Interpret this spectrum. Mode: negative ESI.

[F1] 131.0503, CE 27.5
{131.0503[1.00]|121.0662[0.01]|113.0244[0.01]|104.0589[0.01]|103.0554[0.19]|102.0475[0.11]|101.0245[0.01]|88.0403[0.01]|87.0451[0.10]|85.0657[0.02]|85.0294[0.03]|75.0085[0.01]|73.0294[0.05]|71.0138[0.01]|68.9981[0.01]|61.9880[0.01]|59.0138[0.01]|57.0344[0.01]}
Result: C9H7O-; most likely C9H8O as [M-H]-. No structure assigned.
Peak formulas, by exact mass: m/z 102.0475 C8H6-•; m/z 103.0554 C8H7- (loss of CO); m/z 131.0503 C9H7O- (precursor)
Candidates for C9H8O [M-H]-, with the chance of each: 1H-inden-5-ol, Oc1ccc2c(c1)C=CC2: 16%; 1H-inden-4-ol, Oc1cccc2c1C=CC2: 3%; not listed: 81%

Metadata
Organism listed for the study: Pinellia ternata
Acquired on: Q Exactive
Title: Reference metabolome of Pinellia ternata, several tissues, redundant spectra removed
